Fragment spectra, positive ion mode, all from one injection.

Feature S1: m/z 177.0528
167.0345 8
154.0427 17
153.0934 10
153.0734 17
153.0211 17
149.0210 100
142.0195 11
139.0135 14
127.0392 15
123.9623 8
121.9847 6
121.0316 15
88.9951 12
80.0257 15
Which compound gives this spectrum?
Not annotated. tR 3.5 min.

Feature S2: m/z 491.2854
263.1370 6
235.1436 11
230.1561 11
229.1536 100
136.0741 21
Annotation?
Ion formula C25H39N4O6+; adduct and structure open. Class: Carboxylic acids and derivatives. Estimated probability 0.99. tR 2.5 min.
Peak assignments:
  136.0741 C8H10NO+
  229.1536 C11H21N2O3+
  235.1436 C13H19N2O2+
  263.1370 C14H19N2O3+

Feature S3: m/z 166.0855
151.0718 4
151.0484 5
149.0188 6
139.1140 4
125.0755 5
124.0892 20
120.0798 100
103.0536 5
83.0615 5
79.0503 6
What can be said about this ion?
Ion C9H12NO2+, likely [M+H]+ of C9H11NO2; structure open. Estimated probability 0.92. tR 9.9 min.
Chance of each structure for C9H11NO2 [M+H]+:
  Phenylalanine, NC(Cc1ccccc1)C(=O)O: 0.23
  Atrolactamide, CC(O)(C(N)=O)c1ccccc1: 0.03
  something else: 0.74
Peak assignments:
  103.0536 C8H7+ (CH5NO2 lost)

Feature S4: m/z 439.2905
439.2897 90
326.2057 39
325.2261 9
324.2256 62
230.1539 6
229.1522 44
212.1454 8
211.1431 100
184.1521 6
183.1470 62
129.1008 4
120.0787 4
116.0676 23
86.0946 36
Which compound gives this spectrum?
Ion C22H39N4O5+, likely [M+H]+ of C22H38N4O5; structure open. Class: Polypeptides. Estimated probability 0.97. tR 2.6 min.
Chance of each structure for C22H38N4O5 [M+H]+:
  CC(C)CC(N)C(=O)N1CCCC1C(=O)NC(CC(C)C)C(=O)N1CCCC1C(=O)O (in silico): 0.07
  CCC(C)C(N)C(=O)N1CCCC1C(=O)NC(CC(C)C)C(=O)N1CCCC1C(=O)O (in silico): 0.04
  CCC(C)C(NC(=O)C1CCCN1C(=O)C(N)CC(C)C)C(=O)N1CCCC1C(=O)O (in silico): 0.03
  something else: 0.86
Peak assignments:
  86.0946 C5H12N+
  129.1008 C6H13N2O+
  183.1470 C10H19N2O+
  211.1431 C11H19N2O2+
  229.1522 C11H21N2O3+
  324.2256 C17H30N3O3+
  439.2897 precursor

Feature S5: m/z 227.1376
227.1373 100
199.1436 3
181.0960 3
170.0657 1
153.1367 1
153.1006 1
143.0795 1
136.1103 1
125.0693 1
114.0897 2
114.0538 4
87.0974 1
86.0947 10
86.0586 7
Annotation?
Tentative: cyclo(L-Leu-L-4-Hyp) (C11H18N2O3, [M+H]+), CC(C)CC1NC(=O)C2CC(O)CN2C1=O, or a close isomer. (Organic acids and derivatives / Carboxylic acids and derivatives). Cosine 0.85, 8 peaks. tR 1.8 min.
Peak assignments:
  86.0586 C4H8NO+
  86.0947 C5H12N+
  114.0538 C5H8NO2+
  114.0897 C6H12NO+
  136.1103 C9H14N+ (C2H5NO3 lost)
  143.0795 C6H11N2O2+ (C5H8O lost)
  153.1367 C9H17N2+ (C2H2O3 lost)
  199.1436 C10H19N2O2+ (CO lost)
  227.1373 precursor

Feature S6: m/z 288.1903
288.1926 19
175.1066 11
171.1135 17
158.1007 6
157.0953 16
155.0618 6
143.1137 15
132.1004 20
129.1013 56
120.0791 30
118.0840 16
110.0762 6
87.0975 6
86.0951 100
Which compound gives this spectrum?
Ion C13H26N3O4+, likely [M+H]+ of C13H25N3O4; structure open. Estimated probability 0.94. tR 2.0 min.
Chance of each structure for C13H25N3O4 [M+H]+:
  Gly-Val-Leu, CC(C)CC(NC(=O)C(NC(=O)CN)C(C)C)C(=O)O: 0.10
  Gly-Leu-Val, CC(C)CC(NC(=O)CN)C(=O)NC(C(=O)O)C(C)C: 0.08
  Leu-Gly-Val, CC(C)CC(N)C(=O)NCC(=O)NC(C(=O)O)C(C)C: 0.07
  Gly-Ile-Val, CCC(C)C(NC(=O)CN)C(=O)NC(C(=O)O)C(C)C: 0.06
  Gly-Val-Ile, CCC(C)C(NC(=O)C(NC(=O)CN)C(C)C)C(=O)O: 0.05
  something else: 0.64
Peak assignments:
  86.0951 C5H12N+
  118.0840 C5H12NO2+
  129.1013 C6H13N2O+
  132.1004 C6H14NO2+
  157.0953 C7H13N2O2+
  175.1066 C7H15N2O3+

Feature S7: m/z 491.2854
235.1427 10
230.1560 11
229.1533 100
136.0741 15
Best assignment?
Ion formula C25H39N4O6+; adduct and structure open. Estimated probability 0.99. tR 2.5 min.
Peak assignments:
  136.0741 C8H10NO+
  229.1533 C11H21N2O3+
  235.1427 C13H19N2O2+

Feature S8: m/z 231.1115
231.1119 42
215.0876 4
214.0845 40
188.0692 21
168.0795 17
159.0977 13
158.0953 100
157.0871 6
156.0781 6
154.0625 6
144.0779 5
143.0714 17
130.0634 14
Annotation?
C13H14N2O2, seen as [M+H]+. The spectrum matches Tetrahydroharman-3-carboxylic acid, c1ccc2[nH]c3c(c2c1)CC(C(=O)O)NC3C (MSI level 2). Regioisomers cannot be ruled out by MS2. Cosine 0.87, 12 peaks. tR 1.7 min.
Peak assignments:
  130.0634 C9H8N+ indolylmethyl (quinolinium)
  143.0714 C10H9N+•
  154.0625 C11H8N+ (C2H7NO2 lost)
  158.0953 C11H12N+ (C2H3NO2 lost)
  168.0795 C12H10N+ (CH5NO2 lost)
  188.0692 C11H10NO2+ (C2H5N lost)
  214.0845 C13H12NO2+ (NH3 lost)
  231.1119 precursor

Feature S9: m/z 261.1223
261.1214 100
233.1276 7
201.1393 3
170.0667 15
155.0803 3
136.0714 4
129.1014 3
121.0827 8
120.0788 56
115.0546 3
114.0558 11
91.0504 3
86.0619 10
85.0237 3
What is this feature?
Ion C14H17N2O3+, likely [M+H]+ of C14H16N2O3; structure open. Class: Carboxylic acids and derivatives. Estimated probability 0.92. tR 2.4 min.
Chance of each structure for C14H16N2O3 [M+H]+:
  cyclo(Phe-4-Hyp), O=C1C(Cc2ccccc2)N=C(O)C2CC(O)CN12: 0.21
  cyclo(-L-Phe-D-6-Hyp), O=C1C(Cc2ccccc2)N=C(O)C2(O)CCCN12: 0.05
  something else: 0.74
Peak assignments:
  91.0504 C2H7N2O2+
  129.1014 C6H13N2O+
  155.0803 C7H11N2O2+
  170.0667 C7H10N2O3+•
  233.1276 C13H17N2O2+ (CO lost)
  261.1214 precursor

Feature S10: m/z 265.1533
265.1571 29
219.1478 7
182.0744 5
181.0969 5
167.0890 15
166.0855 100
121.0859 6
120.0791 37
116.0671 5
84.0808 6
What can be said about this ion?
Ion C14H21N2O3+, likely [M+H]+ of C14H20N2O3; structure open. Class: Carboxylic acids and derivatives. Estimated probability 0.95. tR 1.7 min.
Chance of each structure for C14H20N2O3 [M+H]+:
  Valylphenylalanine, CC(C)C(N)C(=O)NC(Cc1ccccc1)C(=O)O: 0.30
  something else: 0.70
Peak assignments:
  84.0808 C5H10N+
  121.0859 C5H13O3+
  166.0855 C9H12NO2+ (C5H9NO lost)
  219.1478 C13H19N2O+ (CH2O2 lost)

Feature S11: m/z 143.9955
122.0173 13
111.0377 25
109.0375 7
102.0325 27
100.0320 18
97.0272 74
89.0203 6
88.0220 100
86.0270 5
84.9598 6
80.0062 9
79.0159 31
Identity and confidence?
Unknown. tR 3.9 min.

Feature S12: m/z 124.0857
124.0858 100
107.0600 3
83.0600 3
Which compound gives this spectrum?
Ion formula C6H10N3+; adduct and structure open. Class: Diazines. Estimated probability 0.99. tR 9.5 min.
Peak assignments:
  83.0600 C4H7N2+ (C2H3N lost)
  107.0600 C6H7N2+ (NH3 lost)
  124.0858 precursor

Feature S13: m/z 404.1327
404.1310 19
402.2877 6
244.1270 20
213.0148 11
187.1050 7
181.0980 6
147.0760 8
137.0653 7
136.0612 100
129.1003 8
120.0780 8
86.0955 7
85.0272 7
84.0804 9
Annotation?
Ion C14H23N5O7P+, likely [M+H]+ of C14H22N5O7P; structure open. Class: Purine nucleotides. Estimated probability 0.93. tR 2.2 min.
Peak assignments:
  84.0804 C5H10N+
  85.0272 C4H5O2+
  86.0955 C5H12N+
  129.1003 C6H13N2O+
  147.0760 C5H11N2O3+
  181.0980 C7H18O3P+
  187.1050 C8H15N2O3+
  404.1310 precursor

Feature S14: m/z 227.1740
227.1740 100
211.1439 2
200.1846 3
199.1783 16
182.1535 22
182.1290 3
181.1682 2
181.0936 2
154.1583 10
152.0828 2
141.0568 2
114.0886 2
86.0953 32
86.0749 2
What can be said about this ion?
Ion C12H23N2O2+, likely [M+H]+ of C12H22N2O2; structure open. Class: Carboxylic acids and derivatives. Estimated probability 0.95. tR 2.8 min.
Chance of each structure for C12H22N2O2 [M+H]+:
  Cyclo(L-leucyl-leucyl), CC(C)CC1NC(=O)C(CC(C)C)NC1=O: 0.51
  Cyclo-(Leu-Ile), CCC(C)C1N=C(O)C(CC(C)C)N=C1O: 0.04
  something else: 0.45
Peak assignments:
  86.0953 C5H12N+
  154.1583 C10H20N+ (C2H3NO2 lost)
  181.1682 C11H21N2+ (CH2O2 lost)
  182.1535 C11H20NO+ (CH3NO lost)
  199.1783 C11H23N2O+ (CO lost)
  227.1740 precursor

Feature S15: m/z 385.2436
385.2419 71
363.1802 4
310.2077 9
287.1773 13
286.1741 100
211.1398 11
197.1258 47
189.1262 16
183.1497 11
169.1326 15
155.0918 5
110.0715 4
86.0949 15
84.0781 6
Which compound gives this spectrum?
Ion C18H33N4O5+, likely [M+H]+ of C18H32N4O5; structure open. Class: Polypeptides. Estimated probability 0.98. tR 2.0 min.
Chance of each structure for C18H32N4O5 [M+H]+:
  CC(C)CC(NC(=O)C1CCCN1C(=O)C(N)C(C)C)C(=O)NCC(=O)O (in silico): 0.15
  CCC(C)C(NC(=O)C1CCCN1C(=O)C(N)C(C)C)C(=O)NCC(=O)O (in silico): 0.04
  something else: 0.81
Peak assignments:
  86.0949 C5H12N+
  155.0918 C6H11N4O+
  169.1326 C9H17N2O+
  189.1262 C13H17O+
  197.1258 C10H17N2O2+
  286.1741 C13H24N3O4+ (C5H9NO lost)
  310.2077 C16H28N3O3+ (C2H5NO2 lost)
  385.2419 precursor

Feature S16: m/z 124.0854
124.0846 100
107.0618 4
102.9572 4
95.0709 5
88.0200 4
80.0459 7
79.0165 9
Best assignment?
Not annotated. tR 6.6 min.

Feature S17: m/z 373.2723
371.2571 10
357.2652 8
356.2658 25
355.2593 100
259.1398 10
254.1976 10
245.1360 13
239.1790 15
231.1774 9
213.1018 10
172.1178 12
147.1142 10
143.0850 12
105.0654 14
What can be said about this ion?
Ion formula C24H37O3+; adduct and structure open. Class: Steroids and steroid derivatives. Estimated probability 0.98. tR 3.5 min.
Chance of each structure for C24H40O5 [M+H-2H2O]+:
  cholic acid, CC(CCC(=O)O)C1CCC2C3C(O)CC4CC(O)CCC4(C)C3CC(O)C12C: 0.26
  something else: 0.74
Peak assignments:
  143.0850 C11H11+
  147.1142 C11H15+
  239.1790 C18H23+
  355.2593 C24H35O2+ (H2O lost)
  356.2658 C24H36O2+•

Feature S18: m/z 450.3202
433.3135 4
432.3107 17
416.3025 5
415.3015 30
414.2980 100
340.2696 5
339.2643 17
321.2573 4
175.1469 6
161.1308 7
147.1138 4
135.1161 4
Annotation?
Level 3: C26H43NO5 | [M+H]+ | Glycoursodeoxycholic acid or isomer | CC(CCC(=O)NCC(=O)O)C1CCC2C3C(O)CC4CC(O)CCC4(C)C3CCC12C Ambiguous: Glycohyodeoxycholic acid (CC(CCC(=O)NCC(=O)O)C1CCC2C3CC(O)C4CC(O)CCC4(C)C3CCC12C) fits too. tR 3.2 min.
Peak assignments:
  135.1161 C10H15+
  161.1308 C12H17+
  175.1469 C13H19+
  339.2643 C24H35O+
  414.2980 C26H40NO3+ (2 H2O lost)

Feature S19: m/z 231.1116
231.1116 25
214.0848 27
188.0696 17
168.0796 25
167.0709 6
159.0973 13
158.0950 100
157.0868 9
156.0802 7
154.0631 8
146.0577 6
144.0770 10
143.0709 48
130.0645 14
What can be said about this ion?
Putatively Tetrahydroharman-3-carboxylic acid (C13H14N2O2, [M+H]+): CC1NC(C(=O)O)Cc2c1[nH]c1ccccc21. tR 1.6 min.
Peak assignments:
  130.0645 C9H8N+ indolylmethyl (quinolinium)
  143.0709 C10H9N+•
  146.0577 C9H8NO+ (C4H7NO lost)
  154.0631 C11H8N+ (C2H7NO2 lost)
  156.0802 C11H10N+ (C2H5NO2 lost)
  158.0950 C11H12N+ (C2H3NO2 lost)
  168.0796 C12H10N+ (CH5NO2 lost)
  188.0696 C11H10NO2+ (C2H5N lost)
  214.0848 C13H12NO2+ (NH3 lost)
  231.1116 precursor

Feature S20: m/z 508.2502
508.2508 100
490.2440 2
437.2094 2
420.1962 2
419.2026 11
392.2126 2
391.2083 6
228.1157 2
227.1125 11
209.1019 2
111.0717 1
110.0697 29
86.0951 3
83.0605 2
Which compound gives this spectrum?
Ion C22H34N7O7+, likely [M+H]+ of C22H33N7O7; structure open. Class: Polypeptides. Estimated probability 0.92. tR 2.0 min.
Chance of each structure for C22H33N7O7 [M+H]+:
  CCC(C)C(NC(=O)CNC(=O)C1CCC(=O)N1)C(=O)NC(Cc1cnc[nH]1)C(=O)NC(C)C(=O)O (in silico): 0.21
  something else: 0.79
Peak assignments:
  83.0605 C4H7N2+
  86.0951 C5H12N+
  110.0697 C5H8N3+
  209.1019 C9H13N4O2+
  227.1125 C9H15N4O3+
  420.1962 C18H26N7O5+ (C4H8O2 lost)
  437.2094 C19H29N6O6+ (C3H5NO lost)
  508.2508 precursor

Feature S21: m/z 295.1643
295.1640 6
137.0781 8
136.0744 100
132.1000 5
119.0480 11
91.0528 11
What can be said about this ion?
[M+H]+ of C15H22N2O4: H-Tyr-Leu-OH, CC(C)CC(NC(=O)C(N)Cc1ccc(O)cc1)C(=O)O, or an isomer much like it. Class: Carboxylic acids and derivatives. Estimated probability 0.93. tR 1.7 min.
Chance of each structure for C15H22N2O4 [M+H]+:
  H-Tyr-Leu-OH, CC(C)CC(NC(=O)C(N)Cc1ccc(O)cc1)C(=O)O: 0.40
  H-Tyr-Ile-OH, CCC(C)C(NC(=O)C(N)Cc1ccc(O)cc1)C(=O)O: 0.09
  something else: 0.51
Peak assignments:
  91.0528 C7H7+
  119.0480 C8H7O+
  132.1000 C6H14NO2+
  136.0744 C8H10NO+
  295.1640 precursor

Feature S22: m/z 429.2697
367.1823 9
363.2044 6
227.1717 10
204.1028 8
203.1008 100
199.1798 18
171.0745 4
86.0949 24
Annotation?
Ion C20H37N4O6+, likely [M+H]+ of C20H36N4O6; structure open. Estimated probability 0.91. tR 1.9 min.
Peak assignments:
  86.0949 C5H12N+
  171.0745 C7H11N2O3+
  199.1798 C11H23N2O+
  203.1008 C8H15N2O4+
  227.1717 C12H23N2O2+

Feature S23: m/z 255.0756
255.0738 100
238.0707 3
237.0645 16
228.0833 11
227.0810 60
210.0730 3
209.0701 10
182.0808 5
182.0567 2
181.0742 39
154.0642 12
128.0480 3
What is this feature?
Ion formula C14H11N2O3+; adduct and structure open. Estimated probability 1.00. tR 3.1 min.
Peak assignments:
  128.0480 C9H6N+
  154.0642 C11H8N+
  181.0742 C12H9N2+ (C2H2O3 lost)
  209.0701 C13H9N2O+ (CH2O2 lost)
  227.0810 C13H11N2O2+ (CO lost)
  237.0645 C14H9N2O2+ (H2O lost)
  255.0738 precursor

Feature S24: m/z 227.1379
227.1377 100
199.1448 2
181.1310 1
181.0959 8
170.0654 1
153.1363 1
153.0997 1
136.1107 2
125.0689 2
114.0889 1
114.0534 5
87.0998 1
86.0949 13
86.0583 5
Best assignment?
Ion formula C11H19N2O3+; adduct and structure open. Class: Carboxylic acids and derivatives. Estimated probability 1.00. tR 1.8 min.
Peak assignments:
  86.0583 C4H8NO+
  86.0949 C5H12N+
  114.0534 C5H8NO2+
  125.0689 C6H9N2O+
  136.1107 C9H14N+ (C2H5NO3 lost)
  153.0997 C8H13N2O+ (C3H6O2 lost)
  153.1363 C9H17N2+ (C2H2O3 lost)
  181.0959 C9H13N2O2+ (C2H6O lost)
  181.1310 C10H17N2O+ (CH2O2 lost)
  227.1377 precursor

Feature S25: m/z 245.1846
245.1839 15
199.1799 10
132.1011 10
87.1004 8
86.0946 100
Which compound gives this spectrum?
Ion C12H25N2O3+, likely [M+H]+ of C12H24N2O3; structure open. Class: Carboxylic acids and derivatives. Estimated probability 0.77. tR 1.8 min.
Chance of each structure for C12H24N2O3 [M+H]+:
  Leucylleucine, CC(C)CC(N)C(=O)NC(CC(C)C)C(=O)O: 0.10
  something else: 0.90
Peak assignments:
  86.0946 C5H12N+
  132.1011 C6H14NO2+
  199.1799 C11H23N2O+ (CH2O2 lost)
  245.1839 precursor

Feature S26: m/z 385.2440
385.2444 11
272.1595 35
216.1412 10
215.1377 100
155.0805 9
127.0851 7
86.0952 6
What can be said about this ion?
Ion C18H33N4O5+, likely [M+H]+ of C18H32N4O5; structure open. Class: Polypeptides. Estimated probability 0.99. tR 2.3 min.
Chance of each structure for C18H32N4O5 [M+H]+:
  CCC(C)C(N)C(=O)NCC(=O)N1CCCC1C(=O)NC(C(=O)O)C(C)C (in silico): 0.11
  CC(C)CC(N)C(=O)NCC(=O)N1CCCC1C(=O)NC(C(=O)O)C(C)C (in silico): 0.11
  something else: 0.78
Peak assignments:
  86.0952 C5H12N+
  127.0851 C6H11N2O+
  155.0805 C7H11N2O2+
  215.1377 C10H19N2O3+
  385.2444 precursor

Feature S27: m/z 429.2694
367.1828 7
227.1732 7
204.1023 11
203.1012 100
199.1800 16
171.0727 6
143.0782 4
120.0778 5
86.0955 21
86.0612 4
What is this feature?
Ion C20H37N4O6+, likely [M+H]+ of C20H36N4O6; structure open. Estimated probability 0.92. tR 1.9 min.
Peak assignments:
  86.0955 C5H12N+
  199.1800 C11H23N2O+
  203.1012 C8H15N2O4+
  227.1732 C12H23N2O2+

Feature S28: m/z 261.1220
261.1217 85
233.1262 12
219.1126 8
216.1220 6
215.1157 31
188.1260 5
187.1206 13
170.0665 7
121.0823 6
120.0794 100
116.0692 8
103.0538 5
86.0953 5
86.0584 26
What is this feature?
[M+H]+ of C14H16N2O3. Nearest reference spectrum cyclo(-L-Phe-D-6-Hyp), O=C1C(Cc2ccccc2)NC(=O)C2(O)CCCN12; the fit is partial, so an isomer is as likely. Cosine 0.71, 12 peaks. tR 2.3 min.
Peak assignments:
  86.0584 C4H8NO+
  103.0538 C8H7+
  187.1206 C12H15N2+ (C2H2O3 lost)
  215.1157 C13H15N2O+ (CH2O2 lost)
  261.1217 precursor

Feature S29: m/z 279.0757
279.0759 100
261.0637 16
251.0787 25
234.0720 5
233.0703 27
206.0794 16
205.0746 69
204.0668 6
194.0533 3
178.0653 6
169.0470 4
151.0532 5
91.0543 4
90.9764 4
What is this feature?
Ion C16H11N2O3+, likely [M+H]+ of C16H10N2O3; structure open. Estimated probability 0.95. tR 3.2 min.
Chance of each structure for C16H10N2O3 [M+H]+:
  1-(furan-3-yl)-9H-pyrido[3,4-b]indole-3-carboxylic acid, O=C(O)c1cc2c([nH]c3ccccc32)c(-c2ccoc2)n1: 0.34
  Dehydroxymethylflazine, O=C(O)c1cc2c([nH]c3ccccc32)c(-c2ccco2)n1: 0.08
  11-oxo-5,10-dihydroindolo[3,2-b]quinoline-9-carboxylic acid, O=C(O)c1cccc2c1[nH]c1c(=O)c3ccccc3[nH]c12: 0.05
  O=C(O)c1ccnc2cc(-c3cc4ccccc4o3)[nH]c12: 0.04
  something else: 0.49
Peak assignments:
  151.0532 C12H7+
  205.0746 C14H9N2+ (C2H2O3 lost)
  233.0703 C15H9N2O+ (CH2O2 lost)
  251.0787 C15H11N2O2+ (CO lost)
  261.0637 C16H9N2O2+ (H2O lost)
  279.0759 precursor

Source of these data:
Mass spectrometer: maXis
Study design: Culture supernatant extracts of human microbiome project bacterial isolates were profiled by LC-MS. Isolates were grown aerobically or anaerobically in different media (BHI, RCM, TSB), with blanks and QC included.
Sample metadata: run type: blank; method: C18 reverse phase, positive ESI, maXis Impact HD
Data set: HMP cultures full set
